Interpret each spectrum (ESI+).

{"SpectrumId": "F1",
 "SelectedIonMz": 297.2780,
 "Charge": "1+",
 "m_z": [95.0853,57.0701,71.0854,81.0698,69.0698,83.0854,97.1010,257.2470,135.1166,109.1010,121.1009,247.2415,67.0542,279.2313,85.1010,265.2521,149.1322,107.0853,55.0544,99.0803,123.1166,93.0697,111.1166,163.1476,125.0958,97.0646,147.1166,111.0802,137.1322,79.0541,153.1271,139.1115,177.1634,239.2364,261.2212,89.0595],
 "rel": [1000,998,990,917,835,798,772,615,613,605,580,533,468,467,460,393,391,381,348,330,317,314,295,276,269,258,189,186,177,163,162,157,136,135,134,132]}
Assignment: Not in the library, but it fragments like FA 18:1 offset by +14.0157 = +CH2. Ion C19H37O2+, neutral C19H36O2. Most simply one more CH2 (methylated form or homolog), position undetermined. The link is tentative. Observed at 0.1 min.
Assigned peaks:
- 265.2521 = C18H33O+ (CH4O lost)
- 247.2415 = C18H31+ (CH6O2 lost)
- 163.1476 = C12H19+
- 153.1271 = C10H17O+
- 149.1322 = C11H17+
- 147.1166 = C11H15+
- 139.1115 = C9H15O+
- 137.1322 = C10H17+
- 135.1166 = C10H15+
- 125.0958 = C8H13O+
- 123.1166 = C9H15+
- 121.1009 = C9H13+
- 111.1166 = C8H15+
- 111.0802 = C7H11O+
- 109.1010 = C8H13+
- 107.0853 = C8H11+
- 99.0803 = C6H11O+
- 97.1010 = C7H13+
- 97.0646 = C6H9O+
- 95.0853 = C7H11+
- 93.0697 = C7H9+
- 85.1010 = C6H13+
- 83.0854 = C6H11+
- 81.0698 = C6H9+
- 79.0541 = C6H7+
- 71.0854 = C5H11+
- 69.0698 = C5H9+
- 67.0542 = C5H7+
- 57.0701 = C4H9+
- 55.0544 = C4H7+

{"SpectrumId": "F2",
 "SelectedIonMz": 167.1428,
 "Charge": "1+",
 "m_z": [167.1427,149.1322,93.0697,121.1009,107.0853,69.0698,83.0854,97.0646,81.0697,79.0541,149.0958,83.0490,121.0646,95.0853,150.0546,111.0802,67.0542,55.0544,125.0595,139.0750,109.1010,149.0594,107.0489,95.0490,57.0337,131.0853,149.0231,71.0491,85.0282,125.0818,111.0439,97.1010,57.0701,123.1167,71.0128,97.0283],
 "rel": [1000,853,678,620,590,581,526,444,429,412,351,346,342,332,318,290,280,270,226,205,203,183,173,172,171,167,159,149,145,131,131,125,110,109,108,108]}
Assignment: Level 4: C11H19O+. Observed at 0.1 min.
Assigned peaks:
- 167.1427 = C11H19O+ precursor
- 149.1322 = C11H17+ (H2O lost)
- 123.1167 = C9H15+ (C2H4O lost)
- 121.1009 = C9H13+ (C2H6O lost)
- 111.0802 = C7H11O+ (C4H8 lost)
- 109.1010 = C8H13+ (C3H6O lost)
- 107.0853 = C8H11+ (C3H8O lost)
- 97.1010 = C7H13+ (C4H6O lost)
- 97.0646 = C6H9O+ (C5H10 lost)
- 95.0853 = C7H11+ (C4H8O lost)
- 95.0490 = C6H7O+ (C5H12 lost)
- 93.0697 = C7H9+ (C4H10O lost)
- 83.0854 = C6H11+ (C5H8O lost)
- 83.0490 = C5H7O+ (C6H12 lost)
- 81.0697 = C6H9+ (C5H10O lost)
- 79.0541 = C6H7+ (C5H12O lost)
- 71.0491 = C4H7O+ (C7H12 lost)
- 69.0698 = C5H9+ (C6H10O lost)
- 67.0542 = C5H7+
- 57.0701 = C4H9+
- 57.0337 = C3H5O+
- 55.0544 = C4H7+

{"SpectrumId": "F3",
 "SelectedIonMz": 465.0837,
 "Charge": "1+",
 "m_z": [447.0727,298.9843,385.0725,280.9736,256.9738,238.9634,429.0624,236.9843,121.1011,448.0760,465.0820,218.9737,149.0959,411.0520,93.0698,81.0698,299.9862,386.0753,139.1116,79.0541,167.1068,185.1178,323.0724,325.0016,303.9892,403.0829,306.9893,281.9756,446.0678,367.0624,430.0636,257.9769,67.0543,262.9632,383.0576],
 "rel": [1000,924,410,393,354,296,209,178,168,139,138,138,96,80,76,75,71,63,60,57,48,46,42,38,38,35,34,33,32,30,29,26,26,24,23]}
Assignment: Precursor ion composition C21H21O10S+; no structure assigned. Observed at 1.7 min.
Assigned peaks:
- 465.0820 = C21H21O10S+ precursor
- 447.0727 = C21H19O9S+ (H2O lost)
- 429.0624 = C21H17O8S+ (2 H2O lost)
- 411.0520 = C21H15O7S+ (3 H2O lost)
- 385.0725 = C20H17O6S+ (CH4O4 lost)
- 323.0724 = C19H15O3S+
- 298.9843 = C11H7O8S+
- 256.9738 = C9H5O7S+
- 167.1068 = C10H15O2+
- 149.0959 = C10H13O+
- 139.1116 = C9H15O+
- 121.1011 = C9H13+
- 93.0698 = C7H9+
- 81.0698 = C6H9+
- 79.0541 = C6H7+

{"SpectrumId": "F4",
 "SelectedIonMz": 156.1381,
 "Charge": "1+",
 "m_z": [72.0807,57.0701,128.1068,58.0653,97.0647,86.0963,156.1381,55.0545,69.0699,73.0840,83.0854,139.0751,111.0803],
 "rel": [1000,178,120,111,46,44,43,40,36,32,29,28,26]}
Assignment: Composition C9H18NO+; not identified further. Confidence 1.00. Observed at 3.6 min.
Assigned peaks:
- 156.1381 = C9H18NO+ precursor
- 128.1068 = C7H14NO+ (C2H4 lost)
- 97.0647 = C6H9O+ (C3H9N lost)
- 86.0963 = C5H12N+ (C4H6O lost)
- 72.0807 = C4H10N+ (C5H8O lost)
- 58.0653 = C3H8N+ (C6H10O lost)
- 57.0701 = C4H9+ (C5H9NO lost)
- 55.0545 = C4H7+
Chance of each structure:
- Imagabalin, CCCC(C)CC(N)CC(=O)O as [M+H-H2O]+ (0.22)
- 5-amino-2,6-dimethylhept-2-en-4-one, CC(C)=CC(=O)C(N)C(C)C as [M+H]+ (0.09)
- 5-amino-2-methyloct-2-en-4-one, CCCC(N)C(=O)C=C(C)C as [M+H]+ (0.04)
- other (0.65)

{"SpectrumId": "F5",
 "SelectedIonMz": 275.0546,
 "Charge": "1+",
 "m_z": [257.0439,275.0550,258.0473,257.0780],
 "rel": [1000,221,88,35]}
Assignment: Tentative composition C14H11O6+. Confidence 0.67. Observed at 3.7 min.
Assigned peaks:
- 275.0550 = C14H11O6+ precursor
- 257.0439 = C14H9O5+ (H2O lost)

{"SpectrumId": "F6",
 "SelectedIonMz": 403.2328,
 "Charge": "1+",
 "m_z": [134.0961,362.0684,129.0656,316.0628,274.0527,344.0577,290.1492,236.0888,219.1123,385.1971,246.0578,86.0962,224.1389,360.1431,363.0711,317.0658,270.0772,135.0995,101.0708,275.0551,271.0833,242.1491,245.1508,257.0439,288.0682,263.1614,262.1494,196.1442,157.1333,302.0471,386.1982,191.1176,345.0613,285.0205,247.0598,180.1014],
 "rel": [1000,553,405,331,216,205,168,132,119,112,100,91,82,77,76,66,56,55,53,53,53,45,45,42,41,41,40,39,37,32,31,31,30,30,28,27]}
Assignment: C21H31N4O4+; most likely C21H30N4O4 as [M+H]+. No structure assigned. Class: Carboxylic acids and derivatives. Confidence 0.97. Observed at 4.4 min.
Assigned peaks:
- 290.1492 = C15H20N3O3+
- 242.1491 = C11H20N3O3+
- 224.1389 = C11H18N3O2+
- 219.1123 = C12H15N2O2+
- 134.0961 = C9H12N+
- 129.0656 = C5H9N2O2+
- 101.0708 = C4H9N2O+
- 86.0962 = C5H12N+

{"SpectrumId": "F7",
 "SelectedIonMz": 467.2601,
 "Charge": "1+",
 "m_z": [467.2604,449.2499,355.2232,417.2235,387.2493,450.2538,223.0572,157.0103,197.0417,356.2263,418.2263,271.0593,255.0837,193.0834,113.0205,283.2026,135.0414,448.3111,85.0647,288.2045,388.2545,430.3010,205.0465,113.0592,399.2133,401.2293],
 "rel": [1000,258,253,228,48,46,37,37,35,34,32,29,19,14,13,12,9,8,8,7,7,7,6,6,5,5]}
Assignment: C23H40NaO8+; most likely C23H40O8 as [M+Na]+. No structure assigned. Confidence 0.92. Observed at 4.5 min.
Assigned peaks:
- 467.2604 = C23H40NaO8+ precursor
- 449.2499 = C23H38NaO7+ (H2O lost)
- 387.2493 = C22H36NaO4+ (CH4O4 lost)
- 283.2026 = C18H28NaO+
- 255.0837 = C10H16NaO6+
- 223.0572 = C9H12NaO5+
- 197.0417 = C7H10NaO5+
- 193.0834 = C9H14NaO3+
- 157.0103 = C4H6NaO5+
- 113.0205 = C3H6NaO3+

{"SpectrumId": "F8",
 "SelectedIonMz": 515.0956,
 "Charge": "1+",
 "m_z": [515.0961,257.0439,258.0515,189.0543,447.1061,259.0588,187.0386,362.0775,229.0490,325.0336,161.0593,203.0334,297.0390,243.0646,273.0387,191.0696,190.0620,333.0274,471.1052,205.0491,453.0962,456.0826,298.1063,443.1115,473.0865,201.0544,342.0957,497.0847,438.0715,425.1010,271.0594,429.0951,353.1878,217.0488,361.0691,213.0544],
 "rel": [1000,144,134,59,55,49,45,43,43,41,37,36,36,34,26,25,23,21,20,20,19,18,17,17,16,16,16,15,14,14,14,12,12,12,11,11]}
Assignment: Composition C28H19O10+; not identified further. Confidence 0.99. Observed at 4.5 min.
Assigned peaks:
- 515.0961 = C28H19O10+ precursor
- 497.0847 = C28H17O9+ (H2O lost)
- 473.0865 = C26H17O9+ (C2H2O lost)
- 471.1052 = C27H19O8+ (CO2 lost)
- 456.0826 = C26H16O8+•
- 453.0962 = C27H17O7+ (CH2O3 lost)
- 443.1115 = C26H19O7+ (C2O3 lost)
- 429.0951 = C25H17O7+ (C3H2O3 lost)
- 425.1010 = C26H17O6+ (C2H2O4 lost)
- 362.0775 = C21H14O6+•
- 361.0691 = C21H13O6+
- 325.0336 = C17H9O7+
- 297.0390 = C16H9O6+
- 273.0387 = C14H9O6+
- 271.0594 = C15H11O5+
- 259.0588 = C14H11O5+
- 258.0515 = C14H10O5+•
- 257.0439 = C14H9O5+
- 243.0646 = C14H11O4+
- 229.0490 = C13H9O4+
- 217.0488 = C12H9O4+
- 213.0544 = C13H9O3+
- 205.0491 = C11H9O4+
- 203.0334 = C11H7O4+
- 201.0544 = C12H9O3+
- 190.0620 = C11H10O3+•
- 189.0543 = C11H9O3+
- 187.0386 = C11H7O3+
- 161.0593 = C10H9O2+

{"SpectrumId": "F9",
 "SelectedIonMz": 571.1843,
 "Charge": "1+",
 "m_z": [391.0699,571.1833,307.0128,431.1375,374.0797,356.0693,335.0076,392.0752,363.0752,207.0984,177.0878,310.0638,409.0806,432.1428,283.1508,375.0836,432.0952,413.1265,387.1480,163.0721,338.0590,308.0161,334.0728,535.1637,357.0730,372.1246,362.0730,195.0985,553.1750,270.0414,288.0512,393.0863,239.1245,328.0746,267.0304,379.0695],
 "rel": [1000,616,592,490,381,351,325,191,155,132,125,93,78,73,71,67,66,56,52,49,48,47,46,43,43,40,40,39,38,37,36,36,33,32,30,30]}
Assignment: Level 4: C28H24FN8O5+. Observed at 4.5 min.
Assigned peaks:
- 571.1833 = C28H24FN8O5+ precursor
- 535.1637 = C28H20FN8O3+ (2 H2O lost)
- 431.1375 = C21H16FN8O2+
- 413.1265 = C21H14FN8O+
- 207.0984 = C8H11N6O+
- 177.0878 = C7H9N6+
- 163.0721 = C6H7N6+

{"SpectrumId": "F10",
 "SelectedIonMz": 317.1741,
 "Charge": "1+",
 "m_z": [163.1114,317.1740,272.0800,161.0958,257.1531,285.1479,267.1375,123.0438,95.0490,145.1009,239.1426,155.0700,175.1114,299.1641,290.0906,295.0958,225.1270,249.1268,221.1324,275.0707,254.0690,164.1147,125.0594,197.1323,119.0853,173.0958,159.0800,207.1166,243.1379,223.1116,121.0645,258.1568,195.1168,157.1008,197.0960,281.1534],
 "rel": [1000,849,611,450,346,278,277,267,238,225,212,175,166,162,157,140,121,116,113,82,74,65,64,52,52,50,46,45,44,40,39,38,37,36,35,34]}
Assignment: Composition C19H25O4+; not identified further. Confidence 0.99. Observed at 4.8 min.
Assigned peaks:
- 317.1740 = C19H25O4+ precursor
- 299.1641 = C19H23O3+ (H2O lost)
- 285.1479 = C18H21O3+ (CH4O lost)
- 267.1375 = C18H19O2+ (CH6O2 lost)
- 257.1531 = C17H21O2+ (C2H4O2 lost)
- 249.1268 = C18H17O+ (CH8O3 lost)
- 243.1379 = C16H19O2+ (C3H6O2 lost)
- 239.1426 = C17H19O+ (C2H6O3 lost)
- 225.1270 = C16H17O+ (C3H8O3 lost)
- 221.1324 = C17H17+ (C2H8O4 lost)
- 207.1166 = C16H15+
- 197.1323 = C15H17+
- 175.1114 = C12H15O+
- 173.0958 = C12H13O+
- 163.1114 = C11H15O+
- 161.0958 = C11H13O+
- 159.0800 = C11H11O+
- 155.0700 = C8H11O3+
- 145.1009 = C11H13+
- 125.0594 = C7H9O2+
- 123.0438 = C7H7O2+
- 119.0853 = C9H11+
- 95.0490 = C6H7O+

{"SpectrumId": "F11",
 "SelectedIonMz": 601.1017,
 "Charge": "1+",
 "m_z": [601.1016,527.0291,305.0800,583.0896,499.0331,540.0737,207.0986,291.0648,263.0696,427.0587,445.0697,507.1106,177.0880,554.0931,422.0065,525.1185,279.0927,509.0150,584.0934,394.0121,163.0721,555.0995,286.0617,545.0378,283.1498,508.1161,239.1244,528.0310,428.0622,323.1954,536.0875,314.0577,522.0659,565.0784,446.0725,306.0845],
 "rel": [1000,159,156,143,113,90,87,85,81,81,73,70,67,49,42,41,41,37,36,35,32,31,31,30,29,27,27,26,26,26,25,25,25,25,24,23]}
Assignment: Best formula C27H14F2N8O7 as [M+H]+; not identified further. Observed at 5.0 min.
Assigned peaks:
- 601.1016 = C27H15F2N8O7+ precursor
- 583.0896 = C27H13F2N8O6+ (H2O lost)
- 286.0617 = C14H9FN3O3+

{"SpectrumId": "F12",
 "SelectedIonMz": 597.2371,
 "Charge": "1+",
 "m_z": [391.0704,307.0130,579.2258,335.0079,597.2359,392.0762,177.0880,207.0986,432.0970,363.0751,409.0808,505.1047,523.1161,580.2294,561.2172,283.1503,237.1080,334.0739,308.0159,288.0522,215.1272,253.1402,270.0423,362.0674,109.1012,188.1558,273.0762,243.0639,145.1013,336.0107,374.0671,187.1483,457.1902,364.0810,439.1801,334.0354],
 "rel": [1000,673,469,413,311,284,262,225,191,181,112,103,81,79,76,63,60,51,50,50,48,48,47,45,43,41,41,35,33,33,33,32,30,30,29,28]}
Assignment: Formula only (level 4): ion C28H31F2N8O5+; adduct uncertain. Observed at 5.3 min.
Assigned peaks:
- 597.2359 = C28H31F2N8O5+ precursor
- 579.2258 = C28H29F2N8O4+ (H2O lost)
- 561.2172 = C28H27F2N8O3+ (2 H2O lost)
- 362.0674 = C18H9FN5O3+
- 288.0522 = C12H7FN5O3+
- 273.0762 = C16H9N4O+
- 237.1080 = C14H15F2O+
- 215.1272 = C11H19O4+
- 207.0986 = C8H11N6O+
- 188.1558 = C9H19FN3+
- 177.0880 = C7H9N6+
- 109.1012 = C8H13+

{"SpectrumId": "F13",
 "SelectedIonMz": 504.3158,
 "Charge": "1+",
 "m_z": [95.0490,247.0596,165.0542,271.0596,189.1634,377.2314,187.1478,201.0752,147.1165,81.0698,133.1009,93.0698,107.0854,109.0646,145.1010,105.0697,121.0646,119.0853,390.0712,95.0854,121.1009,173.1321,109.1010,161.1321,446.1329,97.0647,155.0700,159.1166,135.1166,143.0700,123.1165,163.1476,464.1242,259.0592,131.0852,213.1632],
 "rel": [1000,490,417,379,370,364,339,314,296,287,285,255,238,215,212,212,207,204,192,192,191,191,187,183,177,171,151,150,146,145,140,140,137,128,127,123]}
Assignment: C25H46NO9+; most likely C25H42O9 as [M+NH4]+. No structure assigned. This ion alone may not settle the call. Confidence 0.92. Observed at 5.3 min.
Assigned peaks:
- 377.2314 = C22H33O5+
- 259.0592 = C14H11O5+
- 247.0596 = C13H11O5+
- 213.1632 = C16H21+
- 201.0752 = C9H13O5+
- 189.1634 = C14H21+
- 187.1478 = C14H19+
- 173.1321 = C13H17+
- 165.0542 = C9H9O3+
- 163.1476 = C12H19+
- 161.1321 = C12H17+
- 159.1166 = C12H15+
- 155.0700 = C8H11O3+
- 147.1165 = C11H15+
- 145.1010 = C11H13+
- 143.0700 = C7H11O3+
- 135.1166 = C10H15+
- 133.1009 = C10H13+
- 131.0852 = C10H11+
- 123.1165 = C9H15+
- 121.1009 = C9H13+
- 121.0646 = C8H9O+
- 119.0853 = C9H11+
- 109.1010 = C8H13+
- 109.0646 = C7H9O+
- 107.0854 = C8H11+
- 105.0697 = C8H9+
- 97.0647 = C6H9O+
- 95.0854 = C7H11+
- 95.0490 = C6H7O+
- 93.0698 = C7H9+
- 81.0698 = C6H9+

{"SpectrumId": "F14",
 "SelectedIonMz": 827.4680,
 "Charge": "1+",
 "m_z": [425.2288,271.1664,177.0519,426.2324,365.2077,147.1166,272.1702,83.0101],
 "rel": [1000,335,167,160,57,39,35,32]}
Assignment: Composition C48H68NaO10+; not identified further. Confidence 0.95. Observed at 6.7 min.
Assigned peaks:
- 425.2288 = C24H34NaO5+
- 365.2077 = C22H30NaO3+
- 271.1664 = C16H24NaO2+
- 177.0519 = C8H10NaO3+

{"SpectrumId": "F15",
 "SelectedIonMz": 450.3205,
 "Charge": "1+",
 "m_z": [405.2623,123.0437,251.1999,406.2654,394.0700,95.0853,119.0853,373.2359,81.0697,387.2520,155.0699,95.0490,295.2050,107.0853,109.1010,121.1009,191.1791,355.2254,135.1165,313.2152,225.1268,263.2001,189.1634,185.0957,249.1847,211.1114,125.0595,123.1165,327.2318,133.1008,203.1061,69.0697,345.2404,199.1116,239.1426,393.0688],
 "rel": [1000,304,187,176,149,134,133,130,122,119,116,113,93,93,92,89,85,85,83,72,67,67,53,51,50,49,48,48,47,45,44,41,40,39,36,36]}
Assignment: C26H44NO5+; most likely C26H40O5 as [M+NH4]+. No structure assigned. Confidence 0.95. Observed at 6.9 min.
Assigned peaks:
- 405.2623 = C24H37O5+ (C2H7N lost)
- 387.2520 = C24H35O4+ (C2H9NO lost)
- 373.2359 = C23H33O4+ (C3H11NO lost)
- 355.2254 = C23H31O3+ (C3H13NO2 lost)
- 263.2001 = C17H27O2+
- 251.1999 = C16H27O2+
- 249.1847 = C16H25O2+
- 225.1268 = C16H17O+
- 211.1114 = C15H15O+
- 203.1061 = C13H15O2+
- 191.1791 = C14H23+
- 189.1634 = C14H21+
- 185.0957 = C13H13O+
- 155.0699 = C8H11O3+
- 135.1165 = C10H15+
- 133.1008 = C10H13+
- 125.0595 = C7H9O2+
- 123.1165 = C9H15+
- 123.0437 = C7H7O2+
- 121.1009 = C9H13+
- 119.0853 = C9H11+
- 109.1010 = C8H13+
- 107.0853 = C8H11+
- 95.0853 = C7H11+
- 95.0490 = C6H7O+
- 81.0697 = C6H9+
- 69.0697 = C5H9+

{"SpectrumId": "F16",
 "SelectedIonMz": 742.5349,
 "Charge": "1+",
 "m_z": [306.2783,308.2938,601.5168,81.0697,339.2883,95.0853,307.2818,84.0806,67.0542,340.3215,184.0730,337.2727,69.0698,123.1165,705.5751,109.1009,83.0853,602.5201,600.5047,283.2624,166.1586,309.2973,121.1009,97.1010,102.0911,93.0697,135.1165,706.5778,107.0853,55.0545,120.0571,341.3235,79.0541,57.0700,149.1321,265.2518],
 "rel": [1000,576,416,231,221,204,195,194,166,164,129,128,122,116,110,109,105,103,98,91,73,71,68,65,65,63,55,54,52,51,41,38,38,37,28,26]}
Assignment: Composition C41H77NO8P+; not identified further. Class: Glycerophospholipids. Confidence 0.99. Observed at 8.2 min.
Assigned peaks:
- 601.5168 = C39H69O4+
- 340.3215 = C21H42NO2+
- 339.2883 = C21H39O3+
- 337.2727 = C21H37O3+
- 308.2938 = C20H38NO+
- 306.2783 = C20H36NO+
- 283.2624 = C18H35O2+
- 184.0730 = C5H15NO4P+
- 166.1586 = C11H20N+
- 135.1165 = C10H15+
- 123.1165 = C9H15+
- 121.1009 = C9H13+
- 109.1009 = C8H13+
- 107.0853 = C8H11+
- 102.0911 = C5H12NO+
- 97.1010 = C7H13+
- 95.0853 = C7H11+
- 93.0697 = C7H9+
- 84.0806 = C5H10N+
- 83.0853 = C6H11+
- 81.0697 = C6H9+
- 69.0698 = C5H9+
- 67.0542 = C5H7+
- 55.0545 = C4H7+

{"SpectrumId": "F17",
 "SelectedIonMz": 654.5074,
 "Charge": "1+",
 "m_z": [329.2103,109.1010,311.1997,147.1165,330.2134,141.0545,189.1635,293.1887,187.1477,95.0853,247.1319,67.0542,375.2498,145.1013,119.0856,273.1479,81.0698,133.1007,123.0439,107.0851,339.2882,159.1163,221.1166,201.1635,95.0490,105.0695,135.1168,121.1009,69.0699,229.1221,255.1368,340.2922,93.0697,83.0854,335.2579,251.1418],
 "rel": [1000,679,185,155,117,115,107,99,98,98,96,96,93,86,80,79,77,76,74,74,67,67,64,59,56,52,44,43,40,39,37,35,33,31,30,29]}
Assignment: C41H68NO5+; most likely C41H64O5 as [M+NH4]+. No structure assigned. Confidence 0.81. Observed at 10.2 min.
Assigned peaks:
- 339.2882 = C21H39O3+
- 329.2103 = C21H29O3+
- 311.1997 = C21H27O2+
- 293.1887 = C21H25O+
- 273.1479 = C17H21O3+
- 247.1319 = C15H19O3+
- 221.1166 = C13H17O3+
- 201.1635 = C15H21+
- 189.1635 = C14H21+
- 187.1477 = C14H19+
- 159.1163 = C12H15+
- 147.1165 = C11H15+
- 145.1013 = C11H13+
- 141.0545 = C7H9O3+
- 135.1168 = C10H15+
- 133.1007 = C10H13+
- 123.0439 = C7H7O2+
- 121.1009 = C9H13+
- 119.0856 = C9H11+
- 109.1010 = C8H13+
- 107.0851 = C8H11+
- 105.0695 = C8H9+
- 95.0853 = C7H11+
- 95.0490 = C6H7O+
- 81.0698 = C6H9+
- 69.0699 = C5H9+
- 67.0542 = C5H7+

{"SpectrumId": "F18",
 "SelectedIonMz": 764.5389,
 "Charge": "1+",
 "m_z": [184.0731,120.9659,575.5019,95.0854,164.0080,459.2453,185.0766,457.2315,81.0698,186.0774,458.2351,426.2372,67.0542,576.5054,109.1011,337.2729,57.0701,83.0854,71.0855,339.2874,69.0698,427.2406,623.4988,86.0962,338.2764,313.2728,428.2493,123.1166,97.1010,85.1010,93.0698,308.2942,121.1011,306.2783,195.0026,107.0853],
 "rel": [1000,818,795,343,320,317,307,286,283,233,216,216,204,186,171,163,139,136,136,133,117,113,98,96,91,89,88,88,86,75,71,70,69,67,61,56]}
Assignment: Formula only (level 4): ion C40H79NO10P+; adduct uncertain. Observed at 12.0 min.
Assigned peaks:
- 623.4988 = C34H72O7P+
- 575.5019 = C37H67O4+
- 337.2729 = C21H37O3+
- 313.2728 = C19H37O3+
- 308.2942 = C20H38NO+
- 306.2783 = C20H36NO+
- 184.0731 = C5H15NO4P+
- 123.1166 = C9H15+
- 121.1011 = C9H13+
- 109.1011 = C8H13+
- 107.0853 = C8H11+
- 97.1010 = C7H13+
- 95.0854 = C7H11+
- 93.0698 = C7H9+
- 86.0962 = C5H12N+
- 85.1010 = C6H13+
- 83.0854 = C6H11+
- 81.0698 = C6H9+
- 71.0855 = C5H11+
- 69.0698 = C5H9+
- 67.0542 = C5H7+
- 57.0701 = C4H9+

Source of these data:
Sample origin: Alternaria
MS platform: Q Exactive
Preparation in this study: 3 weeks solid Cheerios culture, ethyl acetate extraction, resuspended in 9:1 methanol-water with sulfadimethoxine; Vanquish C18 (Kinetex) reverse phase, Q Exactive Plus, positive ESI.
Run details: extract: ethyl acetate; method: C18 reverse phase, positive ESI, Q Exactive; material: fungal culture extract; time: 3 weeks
Project: Chemical and Genetic Fungal Diversity
Keywords: LCMS, ALTERNARIA
